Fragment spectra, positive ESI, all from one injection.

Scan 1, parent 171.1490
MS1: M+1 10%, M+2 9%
72.0444  100 <C3H6NO+ loss of C6H13N>
89.0708  88 <C3H9N2O+ loss of C6H10>
171.1490  77 <C9H19N2O+ precursor>
58.0653  45 <C3H8N+ loss of C6H11NO>
70.0651  27 <C4H8N+ loss of C5H11NO>
74.0236  24
83.0854  24 <C6H11+ loss of C3H8N2O>
130.0865  18
84.0806  14 <C5H10N+ loss of C4H9NO>
55.0545  11 <C4H7+ loss of C5H12N2O>
87.0051  9
96.0805  9 <C6H10N+ loss of C3H9NO>
154.1220  8 <C9H16NO+ loss of NH3>
154.0864  8
Interpretation: C9H19N2O+; most likely C9H18N2O as [M+H]+. No structure assigned. (p = 0.86). RT 25.9 min. CE 40.
Chance of each structure for C9H18N2O [M+H]+: 3-Cyclohexyl-1,1-dimethylurea, CN(C)C(=O)NC1CCCCC1, p=27%; other, p=73%

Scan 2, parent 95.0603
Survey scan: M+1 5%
54.0342  100 <C3H4N+ loss of C2H3N>
95.0604  93 <C5H7N2+ precursor>
78.0339  8 <C5H4N+ loss of NH3>
70.0335  3
68.0496  3
Interpretation: Composition C5H7N2+; not identified further. (p = 1.00). RT 24.9 min. CE 40.

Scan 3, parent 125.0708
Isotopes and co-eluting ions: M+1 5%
125.0710  100 <C6H9N2O+ precursor>
84.0444  31 <C4H6NO+ loss of C2H3N>
107.0603  22 <C6H7N2+ loss of H2O>
83.0603  6 <C4H7N2+ loss of C2H2O>
84.0809  2
108.0445  2 <C6H6NO+ loss of NH3>
Interpretation: Composition C6H9N2O+; not identified further. (p = 0.98). RT 25.6 min. CE 40.

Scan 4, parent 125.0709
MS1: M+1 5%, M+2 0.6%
125.0710  100 <C6H9N2O+ precursor>
107.0604  72 <C6H7N2+ loss of H2O>
84.0443  19 <C4H6NO+ loss of C2H3N>
83.0604  15 <C4H7N2+ loss of C2H2O>
84.0807  7
80.0495  3 <C5H6N+ loss of CH3NO>
108.0444  3
97.0761  3
66.0342  2
Interpretation: Composition C6H9N2O+; not identified further. (p = 0.99). RT 25.1 min. CE 40.

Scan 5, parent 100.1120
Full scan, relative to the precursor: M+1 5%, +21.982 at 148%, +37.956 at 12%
83.0854  100 <C6H11+ loss of NH3>
55.0545  80 <C4H7+ loss of C2H7N>
60.0446  36
100.1119  30 <C6H14N+ precursor>
59.0605  13
83.0490  5
Interpretation: Composition C6H14N+; not identified further. Likely class: Organonitrogen compounds. (p = 1.00). RT 25.1 min. CE 40.

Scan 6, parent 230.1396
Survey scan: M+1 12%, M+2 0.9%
230.1400  100 <C12H16N5+ precursor>
124.0869  24 <C6H10N3+ loss of C6H6N2>
82.0651  7 <C5H8N+ loss of C7H8N4>
149.0822  6 <C7H9N4+ loss of C5H7N>
148.0868  5 <C8H10N3+ loss of C4H6N2>
107.0603  4 <C6H7N2+ loss of C6H9N3>
189.1135  4 <C10H13N4+ loss of C2H3N>
172.0871  2 <C10H10N3+ loss of C2H6N2>
66.0338  1
Interpretation: Composition C12H16N5+; not identified further. Likely class: Diazines. (p = 0.94). RT 26.0 min. CE 40.

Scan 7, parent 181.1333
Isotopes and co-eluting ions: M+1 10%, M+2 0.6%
153.1385  100 <C9H17N2+ loss of CO>
181.1334  30 <C10H17N2O+ precursor>
85.0758  7 <C4H9N2+ loss of C6H8O>
97.0761  6 <C5H9N2+ loss of C5H8O>
111.0915  4
116.0137  1
Interpretation: Composition C10H17N2O+; not identified further. (p = 0.99). RT 25.0 min. CE 40.

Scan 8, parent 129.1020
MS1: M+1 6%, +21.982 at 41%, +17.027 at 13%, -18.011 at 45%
86.0964  100 <C5H12N+ loss of HNCO>
72.0808  29 <C4H10N+ loss of C2H3NO>
86.0600  17 <C4H8NO+ loss of C2H5N>
114.0912  16
60.0558  7
90.0548  5
114.1025  5
69.0699  3
52.0407  2
109.1042  2
Interpretation: Composition C6H13N2O+; not identified further. (p = 0.99). RT 25.4 min. CE 40.

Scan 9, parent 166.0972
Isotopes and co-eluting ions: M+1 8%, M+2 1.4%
124.0869  100 <C6H10N3+ loss of C2H2O>
166.0971  77 <C8H12N3O+ precursor>
120.0807  31
125.0708  21 <C6H9N2O+ loss of C2H3N>
123.0791  19 <C6H9N3+•>
149.0706  5 <C8H9N2O+ loss of NH3>
139.1224  5
107.0601  4
148.0754  3
84.0443  2
129.0233  2
103.0540  2
122.0803  2
128.0061  2
Interpretation: C8H12N3O+; most likely C8H11N3O as [M+H]+. No structure assigned. (p = 0.84). RT 25.5 min. CE 40.

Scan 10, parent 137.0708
137.0706  100 <C7H9N2O+ precursor>
96.0441  43 <C5H6NO+ loss of C2H3N>
109.0764  34 <C6H9N2+ loss of CO>
95.0597  34 <C5H7N2+ loss of C2H2O>
79.1145  31
Interpretation: Composition C7H9N2O+; not identified further. (p = 1.00). RT 25.3 min. CE 40.

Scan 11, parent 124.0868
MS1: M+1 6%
124.0869  100 <C6H10N3+ precursor>
83.0603  6 <C4H7N2+ loss of C2H3N>
107.0606  1 <C6H7N2+ loss of NH3>
65.9202  1
Interpretation: Composition C6H10N3+; not identified further. (p = 1.00). RT 25.6 min. CE 40.

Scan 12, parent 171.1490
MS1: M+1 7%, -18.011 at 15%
58.0654  100 <C3H8N+ loss of C6H11NO>
171.1491  80 <C9H19N2O+ precursor>
72.0444  58 <C3H6NO+ loss of C6H13N>
89.0711  51 <C3H9N2O+ loss of C6H10>
96.0805  20 <C6H10N+ loss of C3H9NO>
154.1226  18 <C9H16NO+ loss of NH3>
55.0545  14 <C4H7+ loss of C5H12N2O>
74.0237  14
83.0854  13 <C6H11+ loss of C3H8N2O>
130.0863  9
113.1074  6 <C6H13N2+ loss of C3H6O>
153.1017  6
153.1379  5 <C9H17N2+ loss of H2O>
84.0443  5 <C4H6NO+ loss of C5H13N>
Interpretation: C9H19N2O+; most likely C9H18N2O as [M+H]+. No structure assigned. (p = 0.82). RT 25.1 min. CE 40.
Chance of each structure for C9H18N2O [M+H]+: CC1(C)CC(=NO)CC(C)(C)N1, p=10%; other, p=90%

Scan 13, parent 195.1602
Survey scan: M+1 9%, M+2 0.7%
136.1121  100 <C9H14N+ loss of CH5N3>
70.0652  88 <C4H8N+ loss of C6H11N3>
195.1609  69 <C10H19N4+ precursor>
112.0869  68 <C5H10N3+ loss of C5H9N>
178.1339  16 <C10H16N3+ loss of NH3>
89.0596  12
93.0698  5 <C7H9+ loss of C3H10N4>
111.0916  4 <C6H11N2+ loss of C4H8N2>
108.0806  3
149.1072  2
177.1388  2
155.0911  2
125.0702  1
Interpretation: C10H19N4+; most likely C10H18N4 as [M+H]+. No structure assigned. (p = 0.76). RT 25.8 min. CE 40.

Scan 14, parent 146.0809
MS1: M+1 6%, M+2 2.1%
146.0811  100 <C6H12NO3+ precursor>
57.0338  43 <C3H5O+ loss of C3H7NO2>
72.0808  25 <C4H10N+ loss of C2H2O3>
56.0498  15 <C3H6N+ loss of C3H6O3>
87.0440  9 <C4H7O2+ loss of C2H5NO>
72.0443  9 <C3H6NO+ loss of C3H6O2>
98.0600  8 <C5H8NO+ loss of CH4O2>
128.0704  8 <C6H10NO2+ loss of H2O>
86.0598  6 <C4H8NO+ loss of C2H4O2>
112.1121  6
105.0699  5
69.0335  4 <C4H5O+ loss of C2H7NO2>
104.0707  4 <C4H10NO2+ loss of C2H2O>
105.0546  3 <C4H9O3+ loss of C2H3N>
Interpretation: C6H12NO3+; most likely C6H11NO3 as [M+H]+. No structure assigned. (p = 0.85). RT 25.4 min. CE 40.

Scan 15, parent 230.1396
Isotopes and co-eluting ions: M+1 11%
230.1399  100 <C12H16N5+ precursor>
124.0869  23 <C6H10N3+ loss of C6H6N2>
82.0651  9 <C5H8N+ loss of C7H8N4>
149.0821  7 <C7H9N4+ loss of C5H7N>
148.0869  5 <C8H10N3+ loss of C4H6N2>
107.0604  5 <C6H7N2+ loss of C6H9N3>
189.1134  5 <C10H13N4+ loss of C2H3N>
172.0872  1 <C10H10N3+ loss of C2H6N2>
Interpretation: Composition C12H16N5+; not identified further. Likely class: Diazines. (p = 0.94). RT 25.4 min. CE 40.

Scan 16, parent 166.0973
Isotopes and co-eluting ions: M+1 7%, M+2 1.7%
124.0870  100 <C6H10N3+ loss of C2H2O>
166.0974  90 <C8H12N3O+ precursor>
120.0808  37
125.0709  23 <C6H9N2O+ loss of C2H3N>
123.0789  19 <C6H9N3+•>
139.1229  4
149.0713  4
103.0538  3
148.0864  3
84.0446  3
107.0602  2
Interpretation: C8H12N3O+; most likely C8H11N3O as [M+H]+. No structure assigned. (p = 0.84). RT 25.9 min. CE 40.

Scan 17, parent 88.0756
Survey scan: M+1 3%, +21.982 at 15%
88.0757  100 <C4H10NO+ precursor>
70.0652  33 <C4H8N+ loss of H2O>
71.0857  10
69.9254  2
Interpretation: Composition C4H10NO+; not identified further. May be an in-source fragment. (p = 1.00). RT 25.0 min. CE 40.

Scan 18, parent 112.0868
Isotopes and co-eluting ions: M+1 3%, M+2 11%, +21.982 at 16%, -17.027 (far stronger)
112.0869  100 <C5H10N3+ precursor>
95.0602  32 <C5H7N2+ loss of NH3>
70.0651  30 <C4H8N+ loss of CH2N2>
96.0443  14
78.0340  5
65.0220  3
Interpretation: Composition C5H10N3+; not identified further. (p = 1.00). RT 25.9 min. CE 40.
Chance of each structure for C5H9N3 [M+H]+: 2,5-dihydropyrrole-1-carboximidamide, N=C(N)N1CC=CC1, p=14%; 6-methyl-4,5-dihydropyrimidin-2-amine, CC1=NC(N)=NCC1, p=12%; Histamine, NCCc1c[nH]cn1, p=9%; 5-imino-3,4-dihydro-2H-pyridin-6-amine, N=C1CCCN=C1N, p=4%; other, p=61%

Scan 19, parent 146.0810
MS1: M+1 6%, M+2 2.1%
146.0811  100 <C6H12NO3+ precursor>
57.0338  39 <C3H5O+ loss of C3H7NO2>
72.0807  12 <C4H10N+ loss of C2H2O3>
56.0498  10 <C3H6N+ loss of C3H6O3>
105.0698  9
98.0600  9 <C5H8NO+ loss of CH4O2>
72.0444  7 <C3H6NO+ loss of C3H6O2>
128.0705  7 <C6H10NO2+ loss of H2O>
86.0599  6 <C4H8NO+ loss of C2H4O2>
87.0440  4 <C4H7O2+ loss of C2H5NO>
112.1116  4
110.0601  3 <C6H8NO+ loss of 2 H2O>
84.0805  3 <C5H10N+ loss of CH2O3>
69.0337  3 <C4H5O+ loss of C2H7NO2>
Interpretation: C6H12NO3+; most likely C6H11NO3 as [M+H]+. No structure assigned. (p = 0.85). RT 25.0 min. CE 40.

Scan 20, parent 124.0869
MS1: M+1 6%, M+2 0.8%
124.0869  100 <C6H10N3+ precursor>
83.0602  6 <C4H7N2+ loss of C2H3N>
107.0604  2 <C6H7N2+ loss of NH3>
62.0035  1 <C4N+ loss of C2H10N2>
Interpretation: Composition C6H10N3+; not identified further. (p = 1.00). RT 25.0 min. CE 40.

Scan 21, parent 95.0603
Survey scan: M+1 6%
54.0342  100 <C3H4N+ loss of C2H3N>
95.0606  17 <C5H7N2+ precursor>
92.9034  4
78.0226  3
Interpretation: Composition C5H7N2+; not identified further. (p = 0.99). RT 25.6 min. CE 40.

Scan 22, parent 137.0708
137.0709  100 <C7H9N2O+ precursor>
80.0490  26 <C5H6N+ loss of C2H3NO>
109.0765  25 <C6H9N2+ loss of CO>
96.0685  24
Interpretation: Composition C7H9N2O+; not identified further. (p = 0.98). RT 26.0 min. CE 40.

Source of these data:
Source: Mus musculus
MS platform: Thermo Q Exactive Orbitrap
Extract: 80% methanol
Material: T cells
Sample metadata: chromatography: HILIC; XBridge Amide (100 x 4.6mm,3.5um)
